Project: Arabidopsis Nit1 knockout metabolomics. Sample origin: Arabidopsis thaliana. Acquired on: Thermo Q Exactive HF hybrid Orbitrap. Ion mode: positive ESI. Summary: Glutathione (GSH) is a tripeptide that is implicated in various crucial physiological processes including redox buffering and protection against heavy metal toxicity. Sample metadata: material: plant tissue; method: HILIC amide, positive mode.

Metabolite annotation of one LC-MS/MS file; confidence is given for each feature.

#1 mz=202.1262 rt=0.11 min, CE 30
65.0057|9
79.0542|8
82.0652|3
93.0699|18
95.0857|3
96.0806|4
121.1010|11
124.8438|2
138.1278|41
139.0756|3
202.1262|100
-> C10H19NOS, seen as [M+H]+. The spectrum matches 9-methanesulfinylnonanenitrile, CS(=O)CCCCCCCCC#N (MSI level 2). Stereochemistry is not determined.
Assigned peaks: m/z 202.1262 C10H20NOS+ precursor; m/z 138.1278 C9H16N+ (piece *CCCCCCCCC#N); m/z 121.1010 C9H13+ loss of CH7NOS; m/z 96.0806 C6H10N+ (piece *CCCCCC#N); m/z 95.0857 C7H11+; m/z 93.0699 C7H9+; m/z 82.0652 C5H8N+ (piece *CCCCC#N); m/z 79.0542 C6H7+

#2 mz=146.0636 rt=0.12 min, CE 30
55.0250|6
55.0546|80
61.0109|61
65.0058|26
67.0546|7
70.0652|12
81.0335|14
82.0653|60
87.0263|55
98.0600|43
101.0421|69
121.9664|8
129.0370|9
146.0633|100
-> Ion formula C6H12NOS+; adduct and structure open.
Assigned peaks: m/z 146.0633 C6H12NOS+ precursor; m/z 129.0370 C6H9OS+ loss of NH3; m/z 101.0421 C5H9S+ loss of CH3NO; m/z 98.0600 C5H8NO+ loss of CH4S; m/z 87.0263 C4H7S+ loss of C2H5NO; m/z 82.0653 C5H8N+ loss of CH4OS; m/z 81.0335 C5H5O+ loss of CH7NS; m/z 70.0652 C4H8N+ loss of C2H4OS; m/z 67.0546 C5H7+ loss of CH5NOS; m/z 65.0058 CH5OS+ loss of C5H7N; m/z 61.0109 C2H5S+ loss of C4H7NO; m/z 55.0546 C4H7+ loss of C2H5NOS

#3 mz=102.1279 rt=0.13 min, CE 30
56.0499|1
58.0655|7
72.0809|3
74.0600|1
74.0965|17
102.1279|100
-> Ion C6H16N+, likely [M+H]+ of C6H15N; structure open.
Assigned peaks: m/z 102.1279 C6H16N+ precursor; m/z 74.0965 C4H12N+ loss of C2H4; m/z 72.0809 C4H10N+ loss of C2H6; m/z 58.0655 C3H8N+ loss of C3H8
Candidates for C6H15N [M+H]+, with the chance of each: Triethylamine, CCN(CC)CC (0.45); something else (0.55)

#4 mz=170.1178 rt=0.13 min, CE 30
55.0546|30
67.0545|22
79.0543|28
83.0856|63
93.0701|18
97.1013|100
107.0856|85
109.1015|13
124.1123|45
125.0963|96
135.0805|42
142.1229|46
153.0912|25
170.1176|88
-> Ion formula C9H16NO2+; adduct and structure open.
Assigned peaks: m/z 170.1176 C9H16NO2+ precursor; m/z 153.0912 C9H13O2+ loss of NH3; m/z 142.1229 C8H16NO+ loss of CO; m/z 135.0805 C9H11O+ loss of H2O + NH3; m/z 125.0963 C8H13O+ loss of CH3NO; m/z 124.1123 C8H14N+ loss of CH2O2; m/z 109.1015 C8H13+ loss of CH3NO2; m/z 107.0856 C8H11+ loss of CH5NO2; m/z 97.1013 C7H13+ loss of C2H3NO2; m/z 93.0701 C7H9+ loss of C2H7NO2; m/z 83.0856 C6H11+ loss of C3H5NO2; m/z 79.0543 C6H7+ loss of C3H9NO2; m/z 67.0545 C5H7+; m/z 55.0546 C4H7+

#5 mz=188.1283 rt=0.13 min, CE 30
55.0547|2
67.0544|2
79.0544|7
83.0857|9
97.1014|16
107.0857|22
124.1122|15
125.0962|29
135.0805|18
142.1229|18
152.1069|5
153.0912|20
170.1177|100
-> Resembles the [M+H]+ spectrum of Azelaic acid (O=C(O)CCCCCCCC(=O)O, m/z 189.1121); the precursor differs by +HN -O. Ion C9H18NO3+, neutral C9H17NO3. Likely change: O replaced by NH (such as acid to amide). The formula is firmer than the structure.
Assigned peaks: m/z 170.1177 C9H16NO2+ loss of H2O; m/z 153.0912 C9H13O2+ loss of H2O + NH3; m/z 152.1069 C9H14NO+ loss of 2 H2O; m/z 142.1229 C8H16NO+ loss of CH2O2; m/z 135.0805 C9H11O+ loss of 2 H2O + NH3; m/z 125.0962 C8H13O+ loss of CH5NO2; m/z 124.1122 C8H14N+ loss of CH2O2 + H2O; m/z 107.0857 C8H11+ loss of CH7NO3; m/z 97.1014 C7H13+ loss of C2H5NO3; m/z 83.0857 C6H11+; m/z 79.0544 C6H7+; m/z 67.0544 C5H7+; m/z 55.0547 C4H7+

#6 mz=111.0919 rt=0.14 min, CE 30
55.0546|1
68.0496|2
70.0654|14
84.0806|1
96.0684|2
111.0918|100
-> Ion formula C6H11N2+; adduct and structure open.
Assigned peaks: m/z 111.0918 C6H11N2+ precursor; m/z 84.0806 C5H10N+ loss of HCN; m/z 70.0654 C4H8N+ loss of C2H3N; m/z 68.0496 C4H6N+ loss of C2H5N; m/z 55.0546 C4H7+ loss of C2H4N2

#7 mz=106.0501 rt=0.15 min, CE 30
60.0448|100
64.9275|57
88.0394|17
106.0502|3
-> Ion C3H8NO3+, likely [M+H]+ of C3H7NO3; structure open. Likely class: Carboxylic acids and derivatives.
Assigned peaks: m/z 106.0502 C3H8NO3+ precursor; m/z 88.0394 C3H6NO2+ loss of H2O; m/z 60.0448 C2H6NO+ loss of CH2O2
Candidates for C3H7NO3 [M+H]+, with the chance of each: SERINE, NC(CO)C(=O)O (0.41); something else (0.59)

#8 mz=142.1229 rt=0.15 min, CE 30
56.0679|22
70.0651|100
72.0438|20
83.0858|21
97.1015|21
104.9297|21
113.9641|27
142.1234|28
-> Ion formula C8H16NO+; adduct and structure open.
Assigned peaks: m/z 142.1234 C8H16NO+ precursor; m/z 97.1015 C7H13+ loss of CH3NO; m/z 83.0858 C6H11+ loss of C2H5NO; m/z 72.0438 C3H6NO+ loss of C5H10; m/z 70.0651 C4H8N+ loss of C4H8O
Candidates for C8H17NO2 [M+H-H2O]+, with the chance of each: Pregabalin, CC(C)CC(CN)CC(=O)O (0.17); something else (0.83)

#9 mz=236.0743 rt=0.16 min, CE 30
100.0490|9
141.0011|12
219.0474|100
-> Ion formula C12H14NO2S+; adduct and structure open.
Assigned peaks: m/z 219.0474 C12H11O2S+ loss of NH3; m/z 141.0011 C6H5O2S+ loss of C6H9N

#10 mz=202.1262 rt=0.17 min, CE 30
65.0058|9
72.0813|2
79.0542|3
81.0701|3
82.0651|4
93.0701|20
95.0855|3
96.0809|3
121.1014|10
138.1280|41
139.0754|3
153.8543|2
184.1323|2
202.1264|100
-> 9-methanesulfinylnonanenitrile, C[S+]([O-])CCCCCCCCC#N or a close isomer (C10H19NOS, [M+H]+).
Assigned peaks: m/z 202.1264 C10H20NOS+ precursor; m/z 138.1280 C9H16N+ loss of CH4OS; m/z 121.1014 C9H13+ loss of CH7NOS; m/z 96.0809 C6H10N+; m/z 95.0855 C7H11+; m/z 93.0701 C7H9+; m/z 82.0651 C5H8N+; m/z 81.0701 C6H9+; m/z 79.0542 C6H7+; m/z 72.0813 C4H10N+; m/z 65.0058 CH5OS+
Candidates for C10H19NOS [M+H]+, with the chance of each: 9-methanesulfinylnonanenitrile, C[S+]([O-])CCCCCCCCC#N (0.47); something else (0.53)

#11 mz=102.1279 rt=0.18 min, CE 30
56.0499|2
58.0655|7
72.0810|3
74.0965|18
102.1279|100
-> Ion C6H16N+, likely [M+H]+ of C6H15N; structure open. Likely class: Organonitrogen compounds.
Assigned peaks: m/z 102.1279 C6H16N+ precursor; m/z 74.0965 C4H12N+ loss of C2H4; m/z 72.0810 C4H10N+ loss of C2H6; m/z 58.0655 C3H8N+ loss of C3H8
Candidates for C6H15N [M+H]+, with the chance of each: Triethylamine, CCN(CC)CC (0.45); something else (0.55)

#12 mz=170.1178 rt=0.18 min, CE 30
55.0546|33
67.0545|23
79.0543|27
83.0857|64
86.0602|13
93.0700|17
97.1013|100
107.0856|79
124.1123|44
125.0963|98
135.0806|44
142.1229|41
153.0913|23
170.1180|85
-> Ion formula C9H16NO2+; adduct and structure open.
Assigned peaks: m/z 170.1180 C9H16NO2+ precursor; m/z 153.0913 C9H13O2+ loss of NH3; m/z 142.1229 C8H16NO+ loss of CO; m/z 135.0806 C9H11O+ loss of H2O + NH3; m/z 125.0963 C8H13O+ loss of CH3NO; m/z 124.1123 C8H14N+ loss of CH2O2; m/z 107.0856 C8H11+ loss of CH5NO2; m/z 97.1013 C7H13+ loss of C2H3NO2; m/z 93.0700 C7H9+ loss of C2H7NO2; m/z 86.0602 C4H8NO+ loss of C5H8O; m/z 83.0857 C6H11+ loss of C3H5NO2; m/z 79.0543 C6H7+ loss of C3H9NO2; m/z 67.0545 C5H7+; m/z 55.0546 C4H7+
